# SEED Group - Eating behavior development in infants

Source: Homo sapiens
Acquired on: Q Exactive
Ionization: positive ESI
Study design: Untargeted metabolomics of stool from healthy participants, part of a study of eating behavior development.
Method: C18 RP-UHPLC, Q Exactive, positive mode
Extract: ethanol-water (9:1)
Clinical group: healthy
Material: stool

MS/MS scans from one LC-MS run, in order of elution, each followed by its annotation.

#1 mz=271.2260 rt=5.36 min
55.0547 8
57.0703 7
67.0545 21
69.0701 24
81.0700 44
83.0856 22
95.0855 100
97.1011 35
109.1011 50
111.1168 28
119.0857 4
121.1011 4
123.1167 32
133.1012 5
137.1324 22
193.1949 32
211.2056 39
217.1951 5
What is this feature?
The ion is C16H31O3+. Class: Fatty Acyls. (p = 1.00).
Fragment ions: 217.1951 = C16H25+ (loss of 3 H2O); 211.2056 = C14H27O+ (loss of C2H4O2); 193.1949 = C14H25+ (loss of C2H6O3); 137.1324 = C10H17+; 123.1167 = C9H15+; 121.1011 = C9H13+; 119.0857 = C9H11+; 111.1168 = C8H15+; 109.1011 = C8H13+; 97.1011 = C7H13+; 95.0855 = C7H11+; 83.0856 = C6H11+; 81.0700 = C6H9+; 69.0701 = C5H9+; 67.0545 = C5H7+; 57.0703 = C4H9+; 55.0547 = C4H7+

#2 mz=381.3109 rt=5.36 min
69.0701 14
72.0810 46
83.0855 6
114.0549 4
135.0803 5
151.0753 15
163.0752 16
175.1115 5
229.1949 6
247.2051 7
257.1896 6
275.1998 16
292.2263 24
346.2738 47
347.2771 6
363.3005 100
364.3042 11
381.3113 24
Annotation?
The ion is C22H41N2O3+. (p = 0.99).
Fragment ions: 381.3113 = C22H41N2O3+ (precursor); 363.3005 = C22H39N2O2+ (loss of H2O); 346.2738 = C22H36NO2+ (loss of H2O + NH3); 292.2263 = C18H30NO2+ (loss of C4H11NO); 247.2051 = C17H27O+; 175.1115 = C12H15O+; 163.0752 = C10H11O2+; 151.0753 = C9H11O2+; 135.0803 = C9H11O+; 114.0549 = C5H8NO2+; 83.0855 = C6H11+; 72.0810 = C4H10N+; 69.0701 = C5H9+

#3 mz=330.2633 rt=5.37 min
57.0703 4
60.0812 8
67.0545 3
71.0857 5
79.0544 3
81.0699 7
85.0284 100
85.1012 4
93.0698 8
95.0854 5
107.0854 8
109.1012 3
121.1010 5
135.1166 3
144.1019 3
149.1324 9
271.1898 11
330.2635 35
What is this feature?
acylcarnitine; CAR 11:0; C18H35NO4; [M+H]+. The spectrum gives chain length, not branching or attachment site.
Fragment ions: 330.2635 = C18H36NO4+ (precursor); 271.1898 = C15H27O4+ (loss of C3H9N); 149.1324 = C11H17+; 121.1010 = C9H13+; 107.0854 = C8H11+; 95.0854 = C7H11+; 93.0698 = C7H9+; 85.1012 = C6H13+; 85.0284 = C4H5O2+; 81.0699 = C6H9+; 71.0857 = C5H11+; 60.0812 = C3H10N+

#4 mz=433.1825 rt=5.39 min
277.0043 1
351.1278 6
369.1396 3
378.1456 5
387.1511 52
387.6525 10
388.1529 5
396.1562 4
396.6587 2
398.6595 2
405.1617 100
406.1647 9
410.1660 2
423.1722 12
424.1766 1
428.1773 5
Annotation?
No confident match or formula.

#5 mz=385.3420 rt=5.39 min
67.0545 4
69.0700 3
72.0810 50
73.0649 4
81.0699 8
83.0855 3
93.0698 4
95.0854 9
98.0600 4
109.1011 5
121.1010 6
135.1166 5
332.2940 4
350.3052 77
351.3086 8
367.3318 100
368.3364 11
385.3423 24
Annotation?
C22H45N2O3+; most likely C22H44N2O3 as [M+H]+. No structure assigned. (p = 0.98).
Fragment ions: 385.3423 = C22H45N2O3+ (precursor); 367.3318 = C22H43N2O2+ (loss of H2O); 350.3052 = C22H40NO2+ (loss of H2O + NH3); 135.1166 = C10H15+; 121.1010 = C9H13+; 109.1011 = C8H13+; 98.0600 = C5H8NO+; 95.0854 = C7H11+; 81.0699 = C6H9+; 72.0810 = C4H10N+; 67.0545 = C5H7+

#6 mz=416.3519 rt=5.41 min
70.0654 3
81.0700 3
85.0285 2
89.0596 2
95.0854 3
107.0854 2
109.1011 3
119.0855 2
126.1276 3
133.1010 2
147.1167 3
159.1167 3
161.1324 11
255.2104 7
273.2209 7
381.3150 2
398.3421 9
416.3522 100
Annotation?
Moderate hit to Tomatidine, CC1CCC2(NC1)OC1CC3C4CCC5CC(O)CCC5(C)C4CCC3(C)C1C2C; C27H45NO2 as [M+H]+. The formula is firmer than the structure. Belongs to Steroids and steroid derivatives.
Fragment ions: 416.3522 = C27H46NO2+ (precursor); 398.3421 = C27H44NO+ (loss of H2O); 273.2209 = C19H29O+; 255.2104 = C19H27+; 161.1324 = C12H17+; 159.1167 = C12H15+; 147.1167 = C11H15+; 126.1276 = C8H16N+; 119.0855 = C9H11+; 109.1011 = C8H13+; 107.0854 = C8H11+; 95.0854 = C7H11+; 81.0700 = C6H9+; 70.0654 = C4H8N+

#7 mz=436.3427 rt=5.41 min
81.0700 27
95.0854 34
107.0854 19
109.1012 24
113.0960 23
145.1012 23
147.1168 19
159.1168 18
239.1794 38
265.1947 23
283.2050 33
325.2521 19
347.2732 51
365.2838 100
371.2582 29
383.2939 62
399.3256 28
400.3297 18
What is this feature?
C26H46NO4+; most likely C26H42O4 as [M+NH4]+. No structure assigned. Class: Steroids and steroid derivatives. (p = 0.92).
Fragment ions: 383.2939 = C26H39O2+ (loss of 2 H2O + NH3); 365.2838 = C26H37O+ (loss of H9NO3); 347.2732 = C26H35+ (loss of H11NO4); 325.2521 = C23H33O+; 239.1794 = C18H23+; 159.1168 = C12H15+; 147.1168 = C11H15+; 145.1012 = C11H13+; 113.0960 = C7H13O+; 109.1012 = C8H13+; 107.0854 = C8H11+; 95.0854 = C7H11+; 81.0700 = C6H9+
Ranked candidates for C26H42O4 [M+NH4]+: C=C1C(=CC=C2CCCC3(C)C2CCC3C(O)CCCC(C)(C)O)CC(O)CC1O, p=21%; CCC(=O)CCC(C)C1CCC2C3C(=O)CC4CC(O)CCC4(C)C3CC(O)C12C (in silico), p=3%; not listed, p=76%

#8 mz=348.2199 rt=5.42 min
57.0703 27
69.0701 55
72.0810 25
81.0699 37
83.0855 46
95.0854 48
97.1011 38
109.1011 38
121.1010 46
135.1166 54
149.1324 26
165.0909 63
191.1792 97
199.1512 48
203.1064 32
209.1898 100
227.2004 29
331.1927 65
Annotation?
C17H34NO4S+; most likely C17H33NO4S as [M+H]+. No structure assigned. (p = 0.96).
Fragment ions: 331.1927 = C17H31O4S+ (loss of NH3); 227.2004 = C14H27O2+; 209.1898 = C14H25O+; 199.1512 = C12H23S+; 191.1792 = C14H23+; 165.0909 = C10H13O2+; 149.1324 = C11H17+; 135.1166 = C10H15+; 121.1010 = C9H13+; 109.1011 = C8H13+; 97.1011 = C7H13+; 95.0854 = C7H11+; 83.0855 = C6H11+; 81.0699 = C6H9+; 72.0810 = C4H10N+; 69.0701 = C5H9+; 57.0703 = C4H9+
Ranked candidates for C17H33NO4S [M+H]+: CCCCCCCCCCCC(CC(=O)O)SCC(N)C(=O)O (in silico), p=19%; not listed, p=81%

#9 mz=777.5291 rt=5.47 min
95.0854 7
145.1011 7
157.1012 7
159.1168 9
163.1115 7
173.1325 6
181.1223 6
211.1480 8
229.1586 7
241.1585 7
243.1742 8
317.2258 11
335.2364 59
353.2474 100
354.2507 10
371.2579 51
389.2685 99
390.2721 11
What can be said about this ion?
Ion formula probably C48H73O8+. Class: Steroids and steroid derivatives. (p = 0.89).
Fragment ions: 389.2685 = C24H37O4+; 371.2579 = C24H35O3+; 353.2474 = C24H33O2+; 335.2364 = C24H31O+; 317.2258 = C24H29+; 243.1742 = C17H23O+; 241.1585 = C17H21O+; 229.1586 = C16H21O+; 211.1480 = C16H19+; 181.1223 = C11H17O2+; 173.1325 = C13H17+; 163.1115 = C11H15O+; 159.1168 = C12H15+; 157.1012 = C12H13+; 145.1011 = C11H13+; 95.0854 = C7H11+

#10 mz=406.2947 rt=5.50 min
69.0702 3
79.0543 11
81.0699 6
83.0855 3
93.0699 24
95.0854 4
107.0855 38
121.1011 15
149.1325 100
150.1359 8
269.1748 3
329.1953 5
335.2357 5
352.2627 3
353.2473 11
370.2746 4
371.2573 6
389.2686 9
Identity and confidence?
The ion is C24H40NO4+. (p = 1.00).
Fragment ions: 389.2686 = C24H37O4+ (loss of NH3); 371.2573 = C24H35O3+ (loss of H2O + NH3); 353.2473 = C24H33O2+ (loss of 2 H2O + NH3); 335.2357 = C24H31O+ (loss of H9NO3); 149.1325 = C11H17+; 121.1011 = C9H13+; 107.0855 = C8H11+; 95.0854 = C7H11+; 93.0699 = C7H9+; 81.0699 = C6H9+; 79.0543 = C6H7+

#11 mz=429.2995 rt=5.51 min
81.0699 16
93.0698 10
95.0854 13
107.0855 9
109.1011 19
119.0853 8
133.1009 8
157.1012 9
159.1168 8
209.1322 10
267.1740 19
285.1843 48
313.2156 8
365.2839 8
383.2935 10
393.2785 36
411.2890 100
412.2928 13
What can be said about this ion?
The ion is C27H41O4+. (p = 1.00).
Fragment ions: 411.2890 = C27H39O3+ (loss of H2O); 393.2785 = C27H37O2+ (loss of 2 H2O); 383.2935 = C26H39O2+ (loss of CH2O2); 365.2839 = C26H37O+ (loss of CH2O2 + H2O); 313.2156 = C21H29O2+; 285.1843 = C19H25O2+; 267.1740 = C19H23O+; 209.1322 = C16H17+; 159.1168 = C12H15+; 157.1012 = C12H13+; 119.0853 = C9H11+; 109.1011 = C8H13+; 107.0855 = C8H11+; 95.0854 = C7H11+; 93.0698 = C7H9+; 81.0699 = C6H9+

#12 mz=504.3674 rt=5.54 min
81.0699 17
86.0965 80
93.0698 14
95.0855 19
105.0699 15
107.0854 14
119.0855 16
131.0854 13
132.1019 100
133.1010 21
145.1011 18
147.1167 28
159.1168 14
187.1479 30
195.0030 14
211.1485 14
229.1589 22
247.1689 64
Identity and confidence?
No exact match. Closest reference: Ile-DCA, CCC(C)C(NC(=O)CCC(C)C1CCC2C3CCC4CC(O)CCC4(C)C3CC(O)C12C)C(=O)O ([M+H-2H2O]+ 470.3629), shifted by +34.0055 (+H2O2). (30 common, 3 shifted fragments) That gives C30H50NO5+. The scaffold is a hypothesis.
Fragment ions: 247.1689 = C16H23O2+; 229.1589 = C16H21O+; 211.1485 = C16H19+; 187.1479 = C14H19+; 159.1168 = C12H15+; 147.1167 = C11H15+; 145.1011 = C11H13+; 132.1019 = C6H14NO2+; 131.0854 = C10H11+; 119.0855 = C9H11+; 107.0854 = C8H11+; 105.0699 = C8H9+; 95.0855 = C7H11+; 93.0698 = C7H9+; 86.0965 = C5H12N+; 81.0699 = C6H9+

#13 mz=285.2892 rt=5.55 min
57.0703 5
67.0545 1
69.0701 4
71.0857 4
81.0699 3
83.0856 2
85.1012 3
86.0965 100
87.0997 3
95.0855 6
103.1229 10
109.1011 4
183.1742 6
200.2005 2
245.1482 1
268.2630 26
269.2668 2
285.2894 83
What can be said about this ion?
C17H37N2O+; most likely C17H36N2O as [M+H]+. No structure assigned. (p = 0.86).
Fragment ions: 285.2894 = C17H37N2O+ (precursor); 268.2630 = C17H34NO+ (loss of NH3); 183.1742 = C12H23O+; 103.1229 = C5H15N2+; 95.0855 = C7H11+; 86.0965 = C5H12N+; 71.0857 = C5H11+; 69.0701 = C5H9+; 57.0703 = C4H9+

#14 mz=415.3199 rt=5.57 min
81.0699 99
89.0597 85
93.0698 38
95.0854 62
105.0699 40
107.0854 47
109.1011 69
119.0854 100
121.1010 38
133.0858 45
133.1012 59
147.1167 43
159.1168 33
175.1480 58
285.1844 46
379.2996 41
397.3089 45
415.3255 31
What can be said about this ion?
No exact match. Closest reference: 24-oxocholesterol (LMST01010133), CC(C)C(=O)CCC(C)C1CCC2C3CC=C4CC(O)CCC4(C)C3CCC12C ([M+H-H2O]+ 383.3308), shifted by +31.9898 (+O2). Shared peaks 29, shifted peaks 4. Ion formula C27H43O3+. The formula is firmer than the structure.
Fragment ions: 397.3089 = C27H41O2+ (loss of H2O); 285.1844 = C19H25O2+; 175.1480 = C13H19+; 159.1168 = C12H15+; 147.1167 = C11H15+; 121.1010 = C9H13+; 119.0854 = C9H11+; 109.1011 = C8H13+; 107.0854 = C8H11+; 105.0699 = C8H9+; 95.0854 = C7H11+; 93.0698 = C7H9+; 81.0699 = C6H9+

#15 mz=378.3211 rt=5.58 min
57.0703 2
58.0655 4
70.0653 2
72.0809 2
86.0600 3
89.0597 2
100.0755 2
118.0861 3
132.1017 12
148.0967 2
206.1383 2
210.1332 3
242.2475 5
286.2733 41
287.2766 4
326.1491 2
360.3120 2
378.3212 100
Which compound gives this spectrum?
The ion is C20H44NO5+. (p = 0.97).
Fragment ions: 378.3212 = C20H44NO5+ (precursor); 360.3120 = C20H42NO4+ (loss of H2O); 286.2733 = C17H36NO2+ (loss of C3H8O3); 242.2475 = C15H32NO+; 210.1332 = C8H20NO5+; 206.1383 = C9H20NO4+; 148.0967 = C6H14NO3+; 132.1017 = C6H14NO2+; 118.0861 = C5H12NO2+; 100.0755 = C5H10NO+; 86.0600 = C4H8NO+; 72.0809 = C4H10N+; 70.0653 = C4H8N+; 58.0655 = C3H8N+; 57.0703 = C4H9+

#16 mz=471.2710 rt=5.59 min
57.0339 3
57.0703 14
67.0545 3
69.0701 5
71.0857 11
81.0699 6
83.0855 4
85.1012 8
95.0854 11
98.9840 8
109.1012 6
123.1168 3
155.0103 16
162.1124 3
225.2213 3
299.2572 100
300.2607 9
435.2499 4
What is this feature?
Lipid LPG 15:0 (C21H43O9P, [M+H]+); chains and positions are not fixed. (p = 0.93).
Fragment ions: 435.2499 = C21H40O7P+ (loss of 2 H2O); 299.2572 = C18H35O3+; 155.0103 = C3H8O5P+; 109.1012 = C8H13+; 98.9840 = H4O4P+; 95.0854 = C7H11+; 85.1012 = C6H13+; 81.0699 = C6H9+; 71.0857 = C5H11+; 69.0701 = C5H9+; 57.0703 = C4H9+

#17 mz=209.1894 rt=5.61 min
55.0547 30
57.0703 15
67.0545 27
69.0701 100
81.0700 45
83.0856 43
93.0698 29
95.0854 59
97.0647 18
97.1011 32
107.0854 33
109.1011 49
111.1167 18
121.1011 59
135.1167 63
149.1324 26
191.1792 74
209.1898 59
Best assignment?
The ion is C14H25O+. Class: Fatty Acyls. (p = 1.00).
Fragment ions: 209.1898 = C14H25O+ (precursor); 191.1792 = C14H23+ (loss of H2O); 149.1324 = C11H17+ (loss of C3H8O); 135.1167 = C10H15+ (loss of C4H10O); 121.1011 = C9H13+ (loss of C5H12O); 111.1167 = C8H15+ (loss of C6H10O); 109.1011 = C8H13+; 107.0854 = C8H11+; 97.1011 = C7H13+; 97.0647 = C6H9O+; 95.0854 = C7H11+; 93.0698 = C7H9+; 83.0856 = C6H11+; 81.0700 = C6H9+; 69.0701 = C5H9+; 67.0545 = C5H7+; 57.0703 = C4H9+; 55.0547 = C4H7+

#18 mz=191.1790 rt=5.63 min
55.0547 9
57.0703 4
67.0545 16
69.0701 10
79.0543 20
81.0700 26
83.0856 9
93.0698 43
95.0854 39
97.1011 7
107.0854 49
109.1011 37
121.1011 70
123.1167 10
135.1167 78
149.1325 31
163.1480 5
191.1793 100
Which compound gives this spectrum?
The ion is C14H23+. (p = 1.00).
Fragment ions: 191.1793 = C14H23+ (precursor); 163.1480 = C12H19+ (loss of C2H4); 149.1325 = C11H17+ (loss of C3H6); 135.1167 = C10H15+ (loss of C4H8); 123.1167 = C9H15+ (loss of C5H8); 121.1011 = C9H13+ (loss of C5H10); 109.1011 = C8H13+ (loss of C6H10); 107.0854 = C8H11+ (loss of C6H12); 97.1011 = C7H13+ (loss of C7H10); 95.0854 = C7H11+ (loss of C7H12); 93.0698 = C7H9+ (loss of C7H14); 83.0856 = C6H11+; 81.0700 = C6H9+; 79.0543 = C6H7+; 69.0701 = C5H9+; 67.0545 = C5H7+; 57.0703 = C4H9+; 55.0547 = C4H7+

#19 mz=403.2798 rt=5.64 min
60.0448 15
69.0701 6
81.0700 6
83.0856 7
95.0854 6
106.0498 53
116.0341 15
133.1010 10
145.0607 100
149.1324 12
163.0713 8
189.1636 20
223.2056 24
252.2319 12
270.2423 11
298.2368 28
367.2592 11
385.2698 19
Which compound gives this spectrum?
C20H39N2O6+; most likely C20H38N2O6 as [M+H]+. No structure assigned. Class: Carboxylic acids and derivatives. (p = 0.97).
Fragment ions: 385.2698 = C20H37N2O5+ (loss of H2O); 367.2592 = C20H35N2O4+ (loss of 2 H2O); 298.2368 = C17H32NO3+; 270.2423 = C16H32NO2+; 252.2319 = C16H30NO+; 223.2056 = C15H27O+; 189.1636 = C14H21+; 163.0713 = C5H11N2O4+; 149.1324 = C11H17+; 145.0607 = C5H9N2O3+; 116.0341 = C4H6NO3+; 106.0498 = C3H8NO3+; 95.0854 = C7H11+; 83.0856 = C6H11+; 81.0700 = C6H9+; 69.0701 = C5H9+; 60.0448 = C2H6NO+
Ranked candidates for C20H38N2O6 [M+H]+: CC(C)CCCCCCCCCC(O)CC(=O)NCC(=O)NC(CO)C(=O)O (in silico), p=12%; CCCCCCCCCCCCC(O)CC(=O)NCC(=O)NC(CO)C(=O)O (in silico), p=6%; not listed, p=82%

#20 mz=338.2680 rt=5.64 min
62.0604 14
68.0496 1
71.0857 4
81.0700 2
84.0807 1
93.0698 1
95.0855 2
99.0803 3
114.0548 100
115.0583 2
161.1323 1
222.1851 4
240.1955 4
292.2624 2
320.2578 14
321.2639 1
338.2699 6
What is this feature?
C20H36NO3+; most likely C20H35NO3 as [M+H]+. No structure assigned. (p = 0.93).
Fragment ions: 338.2699 = C20H36NO3+ (precursor); 320.2578 = C20H34NO2+ (loss of H2O); 114.0548 = C5H8NO2+; 71.0857 = C5H11+; 62.0604 = C2H8NO+
